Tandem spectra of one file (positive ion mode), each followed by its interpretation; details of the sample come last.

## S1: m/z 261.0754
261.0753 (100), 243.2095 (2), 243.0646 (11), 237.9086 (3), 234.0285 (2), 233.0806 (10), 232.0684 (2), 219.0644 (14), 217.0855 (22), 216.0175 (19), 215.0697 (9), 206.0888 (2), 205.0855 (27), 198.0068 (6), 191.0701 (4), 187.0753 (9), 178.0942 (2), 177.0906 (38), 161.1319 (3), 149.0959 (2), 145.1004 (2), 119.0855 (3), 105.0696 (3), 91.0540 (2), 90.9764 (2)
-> C14H13O5+; most likely C14H12O5 as [M+H]+. No structure assigned. Estimated probability 0.72. Retention time: 1.3 min.
Structure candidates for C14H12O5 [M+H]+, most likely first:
COc1cc(O)c2c(=O)oc3c(c2c1)C(=O)CC3C, p=0.06
1-deoxyrubralactone, COc1cc(O)c2c(=O)oc3c(c2c1)C(C)CC3=O, p=0.06
6-hydroxy-2,3,8-trimethyl-4-oxochromene-5,7-dicarbaldehyde, Cc1oc2c(C)c(C=O)c(O)c(C=O)c2c(=O)c1C, p=0.04
something else, p=0.84
Fragment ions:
91.0540 C7H7+
105.0696 C8H9+
145.1004 C11H13+
177.0906 C11H13O2+
187.0753 C12H11O2+
191.0701 C11H11O3+
205.0855 C12H13O3+
215.0697 C13H11O3+
217.0855 C13H13O3+
219.0644 C12H11O4+
233.0806 C13H13O4+
243.0646 C14H11O4+
261.0753 C14H13O5+ (precursor)

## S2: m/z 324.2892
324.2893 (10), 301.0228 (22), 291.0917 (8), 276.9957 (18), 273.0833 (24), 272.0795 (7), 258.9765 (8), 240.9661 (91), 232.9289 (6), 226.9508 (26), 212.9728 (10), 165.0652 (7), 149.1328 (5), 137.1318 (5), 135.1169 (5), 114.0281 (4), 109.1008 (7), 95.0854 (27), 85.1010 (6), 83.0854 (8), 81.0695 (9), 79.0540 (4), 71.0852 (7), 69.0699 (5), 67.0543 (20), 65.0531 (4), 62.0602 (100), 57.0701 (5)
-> [M+H]+ of NAE 18:2, C20H37NO2 (rule-based lipid annotation). Retention time: 2.7 min.
Fragment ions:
57.0701 C4H9+
62.0602 C2H8NO+
67.0543 C5H7+
69.0699 C5H9+
71.0852 C5H11+
79.0540 C6H7+
81.0695 C6H9+
83.0854 C6H11+
85.1010 C6H13+
95.0854 C7H11+
109.1008 C8H13+
135.1169 C10H15+
137.1318 C10H17+
149.1328 C11H17+
324.2893 C20H38NO2+ (precursor)

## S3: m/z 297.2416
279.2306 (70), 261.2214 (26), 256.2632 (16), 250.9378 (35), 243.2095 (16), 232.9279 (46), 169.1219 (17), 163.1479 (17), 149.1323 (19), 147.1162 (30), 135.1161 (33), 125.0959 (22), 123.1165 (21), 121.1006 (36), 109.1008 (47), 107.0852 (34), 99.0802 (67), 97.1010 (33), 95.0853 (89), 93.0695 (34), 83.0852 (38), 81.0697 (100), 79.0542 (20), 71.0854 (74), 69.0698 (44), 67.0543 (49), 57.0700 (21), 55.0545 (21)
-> Ion formula C18H33O3+; adduct and structure open. Estimated probability 1.00. Retention time: 1.0 min.
Fragment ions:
55.0545 C4H7+
57.0700 C4H9+
67.0543 C5H7+
69.0698 C5H9+
71.0854 C5H11+
79.0542 C6H7+
81.0697 C6H9+
83.0852 C6H11+
93.0695 C7H9+
95.0853 C7H11+
97.1010 C7H13+
99.0802 C6H11O+
107.0852 C8H11+
109.1008 C8H13+
121.1006 C9H13+
123.1165 C9H15+
125.0959 C8H13O+
135.1161 C10H15+
147.1162 C11H15+
149.1323 C11H17+
163.1479 C12H19+
169.1219 C10H17O2+
243.2095 C18H27+
261.2214 C18H29O+
279.2306 C18H31O2+

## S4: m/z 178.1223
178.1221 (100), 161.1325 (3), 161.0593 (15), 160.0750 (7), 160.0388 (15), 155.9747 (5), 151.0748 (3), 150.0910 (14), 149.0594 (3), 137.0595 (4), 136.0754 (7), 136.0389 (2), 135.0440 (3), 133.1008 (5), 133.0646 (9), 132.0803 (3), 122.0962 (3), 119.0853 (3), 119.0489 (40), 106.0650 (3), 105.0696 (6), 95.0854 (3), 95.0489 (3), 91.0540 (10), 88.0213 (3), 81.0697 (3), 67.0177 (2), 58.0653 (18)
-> Ion formula C11H16NO+; adduct and structure open. Estimated probability 0.96. Retention time: 0.8 min.
Structure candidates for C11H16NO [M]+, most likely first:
(2-formylphenyl)methyl-trimethylazanium, C[N+](C)(C)Cc1ccccc1C=O, p=0.25
trimethyl(phenacyl)azanium, C[N+](C)(C)CC(=O)c1ccccc1, p=0.04
(3-formylphenyl)methyl-trimethylazanium, C[N+](C)(C)Cc1cccc(C=O)c1, p=0.03
something else, p=0.68
Fragment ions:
58.0653 C3H8N+
67.0177 C4H3O+
81.0697 C6H9+
91.0540 C7H7+
95.0489 C6H7O+
95.0854 C7H11+
105.0696 C8H9+
106.0650 C7H8N+
119.0489 C8H7O+
119.0853 C9H11+
122.0962 C8H12N+
132.0803 C9H10N+
133.0646 C9H9O+
133.1008 C10H13+
136.0754 C8H10NO+
150.0910 C9H12NO+
178.1221 C11H16NO+ (precursor)

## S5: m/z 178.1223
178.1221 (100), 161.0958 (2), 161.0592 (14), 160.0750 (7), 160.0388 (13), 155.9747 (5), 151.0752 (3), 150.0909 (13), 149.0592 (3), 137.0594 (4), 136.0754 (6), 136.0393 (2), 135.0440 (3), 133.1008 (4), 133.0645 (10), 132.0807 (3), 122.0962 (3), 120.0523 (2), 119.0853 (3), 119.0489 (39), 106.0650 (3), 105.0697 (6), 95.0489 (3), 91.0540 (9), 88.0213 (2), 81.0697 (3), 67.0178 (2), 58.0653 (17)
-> Ion formula C11H16NO+; adduct and structure open. Estimated probability 0.96. Retention time: 1.1 min.
Structure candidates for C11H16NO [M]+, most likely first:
(2-formylphenyl)methyl-trimethylazanium, C[N+](C)(C)Cc1ccccc1C=O, p=0.25
trimethyl(phenacyl)azanium, C[N+](C)(C)CC(=O)c1ccccc1, p=0.04
(3-formylphenyl)methyl-trimethylazanium, C[N+](C)(C)Cc1cccc(C=O)c1, p=0.03
something else, p=0.68
Fragment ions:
58.0653 C3H8N+
67.0178 C4H3O+
81.0697 C6H9+
91.0540 C7H7+
95.0489 C6H7O+
105.0697 C8H9+
106.0650 C7H8N+
119.0489 C8H7O+
119.0853 C9H11+
122.0962 C8H12N+
132.0807 C9H10N+
133.0645 C9H9O+
133.1008 C10H13+
136.0754 C8H10NO+
150.0909 C9H12NO+
161.0958 C11H13O+
178.1221 C11H16NO+ (precursor)

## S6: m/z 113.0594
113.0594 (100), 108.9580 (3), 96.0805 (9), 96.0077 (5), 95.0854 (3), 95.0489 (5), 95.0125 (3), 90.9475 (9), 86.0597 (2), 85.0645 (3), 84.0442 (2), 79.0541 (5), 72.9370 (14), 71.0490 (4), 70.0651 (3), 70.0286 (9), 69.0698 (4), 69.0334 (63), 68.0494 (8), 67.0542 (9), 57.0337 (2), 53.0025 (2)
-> Ion formula C6H9O2+; adduct and structure open. Estimated probability 1.00. Retention time: 1.1 min.
Structure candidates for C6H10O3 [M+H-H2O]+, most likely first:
(Hydroxyethyl)methacrylate, C=C(C)C(=O)OCCO, p=0.14
something else, p=0.86
Fragment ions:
67.0542 C5H7+
69.0334 C4H5O+
69.0698 C5H9+
71.0490 C4H7O+
85.0645 C5H9O+
95.0489 C6H7O+
113.0594 C6H9O2+ (precursor)

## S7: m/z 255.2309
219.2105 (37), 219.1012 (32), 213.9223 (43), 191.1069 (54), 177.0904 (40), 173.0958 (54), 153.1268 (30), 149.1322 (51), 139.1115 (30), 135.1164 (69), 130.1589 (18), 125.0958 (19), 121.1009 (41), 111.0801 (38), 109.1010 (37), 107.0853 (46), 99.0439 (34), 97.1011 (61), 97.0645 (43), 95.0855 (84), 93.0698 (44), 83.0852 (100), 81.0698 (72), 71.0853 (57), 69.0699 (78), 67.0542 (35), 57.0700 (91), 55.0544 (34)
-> Ion formula C16H31O2+; adduct and structure open. Class: Fatty Acyls. Estimated probability 1.00. Retention time: 1.1 min.
Fragment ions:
55.0544 C4H7+
57.0700 C4H9+
67.0542 C5H7+
69.0699 C5H9+
71.0853 C5H11+
81.0698 C6H9+
83.0852 C6H11+
93.0698 C7H9+
95.0855 C7H11+
97.0645 C6H9O+
97.1011 C7H13+
99.0439 C5H7O2+
107.0853 C8H11+
109.1010 C8H13+
111.0801 C7H11O+
121.1009 C9H13+
125.0958 C8H13O+
135.1164 C10H15+
139.1115 C9H15O+
153.1268 C10H17O+
219.2105 C16H27+

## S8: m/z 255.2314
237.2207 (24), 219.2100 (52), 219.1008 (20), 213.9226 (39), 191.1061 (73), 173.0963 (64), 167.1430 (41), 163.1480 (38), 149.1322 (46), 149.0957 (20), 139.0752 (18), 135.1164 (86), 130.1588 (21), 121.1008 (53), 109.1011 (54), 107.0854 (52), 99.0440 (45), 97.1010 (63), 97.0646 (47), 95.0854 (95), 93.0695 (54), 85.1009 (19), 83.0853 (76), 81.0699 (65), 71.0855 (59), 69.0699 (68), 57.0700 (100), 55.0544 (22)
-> Ion formula C16H31O2+; adduct and structure open. Class: Fatty Acyls. Estimated probability 1.00. Retention time: 2.1 min.
Fragment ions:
55.0544 C4H7+
57.0700 C4H9+
69.0699 C5H9+
71.0855 C5H11+
81.0699 C6H9+
83.0853 C6H11+
85.1009 C6H13+
93.0695 C7H9+
95.0854 C7H11+
97.0646 C6H9O+
97.1010 C7H13+
99.0440 C5H7O2+
107.0854 C8H11+
109.1011 C8H13+
121.1008 C9H13+
135.1164 C10H15+
167.1430 C11H19O+
219.2100 C16H27+
237.2207 C16H29O+

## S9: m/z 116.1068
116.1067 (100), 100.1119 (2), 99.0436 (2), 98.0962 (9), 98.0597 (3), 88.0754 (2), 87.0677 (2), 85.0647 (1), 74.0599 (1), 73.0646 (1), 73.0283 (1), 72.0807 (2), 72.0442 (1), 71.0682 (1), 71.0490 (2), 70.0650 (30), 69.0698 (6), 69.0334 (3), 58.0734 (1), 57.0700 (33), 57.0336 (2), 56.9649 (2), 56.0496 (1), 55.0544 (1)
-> Ion formula C6H14NO+; adduct and structure open. Estimated probability 1.00. Retention time: 1.5 min.
Fragment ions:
56.0496 C3H6N+
57.0336 C3H5O+
57.0700 C4H9+
69.0698 C5H9+
70.0650 C4H8N+
71.0490 C4H7O+
72.0807 C4H10N+
88.0754 C4H10NO+
98.0962 C6H12N+
116.1067 C6H14NO+ (precursor)

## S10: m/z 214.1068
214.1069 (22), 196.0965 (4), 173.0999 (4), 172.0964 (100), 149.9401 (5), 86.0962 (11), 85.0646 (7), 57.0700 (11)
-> Ion formula C10H16NO4+; adduct and structure open. Estimated probability 1.00. Retention time: 0.7 min.
Fragment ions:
57.0700 C4H9+
85.0646 C5H9O+
86.0962 C5H12N+
172.0964 C8H14NO3+
214.1069 C10H16NO4+ (precursor)

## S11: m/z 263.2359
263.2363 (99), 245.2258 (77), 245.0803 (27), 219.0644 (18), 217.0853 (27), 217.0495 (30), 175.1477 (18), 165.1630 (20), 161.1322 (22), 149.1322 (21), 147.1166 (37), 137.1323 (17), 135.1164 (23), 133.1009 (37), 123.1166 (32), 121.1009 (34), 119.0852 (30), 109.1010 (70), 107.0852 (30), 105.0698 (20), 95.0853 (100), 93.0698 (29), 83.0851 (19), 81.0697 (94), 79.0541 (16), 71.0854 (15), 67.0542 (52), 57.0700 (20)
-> Ion formula C18H31O+; adduct and structure open. Class: Fatty Acyls. Estimated probability 1.00. Retention time: 0.8 min.
Fragment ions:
57.0700 C4H9+
67.0542 C5H7+
71.0854 C5H11+
79.0541 C6H7+
81.0697 C6H9+
83.0851 C6H11+
93.0698 C7H9+
95.0853 C7H11+
105.0698 C8H9+
107.0852 C8H11+
109.1010 C8H13+
119.0852 C9H11+
121.1009 C9H13+
123.1166 C9H15+
133.1009 C10H13+
135.1164 C10H15+
137.1323 C10H17+
147.1166 C11H15+
149.1322 C11H17+
161.1322 C12H17+
165.1630 C12H21+
175.1477 C13H19+
245.2258 C18H29+
263.2363 C18H31O+ (precursor)

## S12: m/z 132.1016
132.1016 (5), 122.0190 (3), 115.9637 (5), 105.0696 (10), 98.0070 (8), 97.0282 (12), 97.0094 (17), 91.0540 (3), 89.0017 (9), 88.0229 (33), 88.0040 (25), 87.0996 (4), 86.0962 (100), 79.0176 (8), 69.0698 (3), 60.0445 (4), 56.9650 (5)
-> C6H14NO2+; most likely C6H13NO2 as [M+H]+. No structure assigned. Class: Carboxylic acids and derivatives. Estimated probability 0.96. Retention time: 0.8 min.
Structure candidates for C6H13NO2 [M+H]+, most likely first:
Leucine, CC(C)CC(N)C(=O)O, p=0.49
Isoleucine, CCC(C)C(N)C(=O)O, p=0.08
Norleucine, CCCCC(N)C(=O)O, p=0.03
something else, p=0.40
Fragment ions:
60.0445 C2H6NO+
86.0962 C5H12N+
132.1016 C6H14NO2+ (precursor)

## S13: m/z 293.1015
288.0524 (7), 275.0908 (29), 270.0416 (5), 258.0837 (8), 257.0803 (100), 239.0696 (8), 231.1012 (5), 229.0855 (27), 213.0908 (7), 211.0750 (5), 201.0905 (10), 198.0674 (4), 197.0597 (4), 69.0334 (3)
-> [M+H]+ of Altenuene (C15H16O6); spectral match. COc1cc(O)c2c(c1)C1=CC(O)C(O)CC1(C)OC2=O. Class: Organoheterocyclic compounds / Benzopyrans. Retention time: 0.8 min.
Fragment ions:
69.0334 C4H5O+
197.0597 C13H9O2+
201.0905 C13H13O2+
211.0750 C14H11O2+
213.0908 C14H13O2+
229.0855 C14H13O3+
231.1012 C14H15O3+
239.0696 C15H11O3+
257.0803 C15H13O4+
275.0908 C15H15O5+

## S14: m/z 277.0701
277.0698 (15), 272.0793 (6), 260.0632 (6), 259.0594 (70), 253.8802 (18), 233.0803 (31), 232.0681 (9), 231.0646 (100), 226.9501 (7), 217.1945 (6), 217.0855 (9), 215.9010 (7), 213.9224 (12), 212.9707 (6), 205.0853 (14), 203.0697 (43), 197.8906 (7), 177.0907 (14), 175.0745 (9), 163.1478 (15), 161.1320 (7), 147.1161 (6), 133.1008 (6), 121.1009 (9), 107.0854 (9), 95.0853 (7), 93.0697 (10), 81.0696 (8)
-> C14H13O6+; most likely C14H12O6 as [M+H]+. No structure assigned. Estimated probability 0.95. Retention time: 1.0 min.
Fragment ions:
81.0696 C6H9+
93.0697 C7H9+
175.0745 C11H11O2+
177.0907 C11H13O2+
203.0697 C12H11O3+
205.0853 C12H13O3+
231.0646 C13H11O4+
233.0803 C13H13O4+
259.0594 C14H11O5+
277.0698 C14H13O6+ (precursor)

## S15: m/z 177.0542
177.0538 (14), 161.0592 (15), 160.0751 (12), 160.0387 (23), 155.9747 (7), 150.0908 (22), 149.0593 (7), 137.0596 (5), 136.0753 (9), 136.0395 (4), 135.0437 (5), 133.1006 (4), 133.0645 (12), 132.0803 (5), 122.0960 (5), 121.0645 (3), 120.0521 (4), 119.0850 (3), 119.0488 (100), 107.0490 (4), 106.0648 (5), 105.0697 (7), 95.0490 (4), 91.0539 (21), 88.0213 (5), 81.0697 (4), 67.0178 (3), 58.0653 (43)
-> Ion formula C10H9O3+; adduct and structure open. Estimated probability 0.99. Retention time: 2.4 min.
Fragment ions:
91.0539 C7H7+
105.0697 C8H9+
119.0488 C8H7O+
133.0645 C9H9O+
135.0437 C8H7O2+
149.0593 C9H9O2+
177.0538 C10H9O3+ (precursor)

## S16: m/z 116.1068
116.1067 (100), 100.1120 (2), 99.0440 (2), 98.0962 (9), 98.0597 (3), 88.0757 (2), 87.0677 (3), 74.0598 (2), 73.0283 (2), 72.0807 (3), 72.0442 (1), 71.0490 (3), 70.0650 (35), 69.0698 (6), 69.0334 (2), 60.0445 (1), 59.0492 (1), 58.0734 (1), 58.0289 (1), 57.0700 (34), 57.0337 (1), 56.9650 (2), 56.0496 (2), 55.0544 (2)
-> Ion formula C6H14NO+; adduct and structure open. Estimated probability 1.00. Retention time: 0.7 min.
Fragment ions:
55.0544 C4H7+
56.0496 C3H6N+
57.0337 C3H5O+
57.0700 C4H9+
69.0698 C5H9+
70.0650 C4H8N+
71.0490 C4H7O+
72.0807 C4H10N+
74.0598 C3H8NO+
88.0757 C4H10NO+
98.0962 C6H12N+
116.1067 C6H14NO+ (precursor)

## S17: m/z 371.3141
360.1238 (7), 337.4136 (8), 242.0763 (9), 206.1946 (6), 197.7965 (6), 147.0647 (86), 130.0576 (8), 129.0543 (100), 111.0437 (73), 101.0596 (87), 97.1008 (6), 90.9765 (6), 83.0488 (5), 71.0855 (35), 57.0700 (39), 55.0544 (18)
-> [M+H]+ of Di(2-ethylhexyl) adipate (C22H42O4); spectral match. C(=O)(CCCCC(=O)OCC(CC)CCCC)OCC(CC)CCCC. (Fatty Acyls). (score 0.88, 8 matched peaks). Retention time: 0.9 min.
Fragment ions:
55.0544 C4H7+
57.0700 C4H9+ from *CCCC
71.0855 C5H11+
83.0488 C5H7O+
101.0596 C5H9O2+
111.0437 C6H7O2+
129.0543 C6H9O3+
147.0647 C6H11O4+

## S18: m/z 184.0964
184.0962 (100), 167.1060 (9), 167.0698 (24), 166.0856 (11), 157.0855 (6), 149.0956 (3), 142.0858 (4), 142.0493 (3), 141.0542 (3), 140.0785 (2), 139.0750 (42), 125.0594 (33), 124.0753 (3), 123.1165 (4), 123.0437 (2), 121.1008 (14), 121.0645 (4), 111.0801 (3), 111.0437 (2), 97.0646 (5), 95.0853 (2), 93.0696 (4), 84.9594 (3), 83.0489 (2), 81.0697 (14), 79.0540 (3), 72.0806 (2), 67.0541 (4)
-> C9H14NO3+; most likely C9H13NO3 as [M+H]+. No structure assigned. Estimated probability 0.93. Retention time: 1.1 min.
Structure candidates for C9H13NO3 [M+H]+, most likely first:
3-Aipta, CC(=O)C1=C(O)C(C(C)C)NC1=O, p=0.20
something else, p=0.80
Fragment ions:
67.0541 C5H7+
72.0806 C4H10N+
79.0540 C6H7+
81.0697 C6H9+
83.0489 C5H7O+
93.0696 C7H9+
95.0853 C7H11+
97.0646 C6H9O+
111.0437 C6H7O2+
111.0801 C7H11O+
121.0645 C8H9O+
123.0437 C7H7O2+
124.0753 C7H10NO+
125.0594 C7H9O2+
139.0750 C8H11O2+
141.0542 C7H9O3+
142.0493 C6H8NO3+
142.0858 C7H12NO2+
157.0855 C8H13O3+
166.0856 C9H12NO2+
167.0698 C9H11O3+
184.0962 C9H14NO3+ (precursor)

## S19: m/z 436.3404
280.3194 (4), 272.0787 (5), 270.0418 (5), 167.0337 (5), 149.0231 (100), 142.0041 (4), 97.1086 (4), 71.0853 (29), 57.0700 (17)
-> C26H46NO4+; most likely C26H42O4 as [M+NH4]+. No structure assigned. Class: Benzene and substituted derivatives. Estimated probability 0.91. Retention time: 2.3 min.
Structure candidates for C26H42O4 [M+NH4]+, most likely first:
Dinonyl phthalate, CCCCCCCCCOC(=O)c1ccccc1C(=O)OCCCCCCCCC, p=0.11
Octyl decyl phthalate, CCCCCCCCCCOC(=O)c1ccccc1C(=O)OCCCCCCCC, p=0.05
1-O-heptyl 2-O-undecyl benzene-1,2-dicarboxylate, CCCCCCCCCCCOC(=O)c1ccccc1C(=O)OCCCCCCC, p=0.04
bis(2-ethylheptyl) benzene-1,2-dicarboxylate, CCCCCC(CC)COC(=O)c1ccccc1C(=O)OCC(CC)CCCCC, p=0.03
something else, p=0.77
Fragment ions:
57.0700 C4H9+
71.0853 C5H11+
149.0231 C8H5O3+
167.0337 C8H7O4+

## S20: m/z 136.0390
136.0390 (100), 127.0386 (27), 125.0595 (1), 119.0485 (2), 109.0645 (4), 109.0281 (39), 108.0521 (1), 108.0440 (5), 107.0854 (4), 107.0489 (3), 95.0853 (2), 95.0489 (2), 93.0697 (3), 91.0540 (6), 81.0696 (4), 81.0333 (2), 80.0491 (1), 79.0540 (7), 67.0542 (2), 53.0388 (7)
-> Ion formula C7H6NO2+; adduct and structure open. Estimated probability 0.98. Retention time: 1.6 min.
Fragment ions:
53.0388 C4H5+
81.0333 C5H5O+
108.0440 C6H6NO+
109.0281 C6H5O2+
136.0390 C7H6NO2+ (precursor)

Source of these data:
Acquired on: Q Exactive
Study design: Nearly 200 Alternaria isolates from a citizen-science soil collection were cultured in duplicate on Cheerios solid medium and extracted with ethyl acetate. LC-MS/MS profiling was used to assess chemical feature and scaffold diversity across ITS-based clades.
Run type: pooled QC
Method: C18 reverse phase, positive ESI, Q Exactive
Dataset: Chemical and Genetic Fungal Diversity
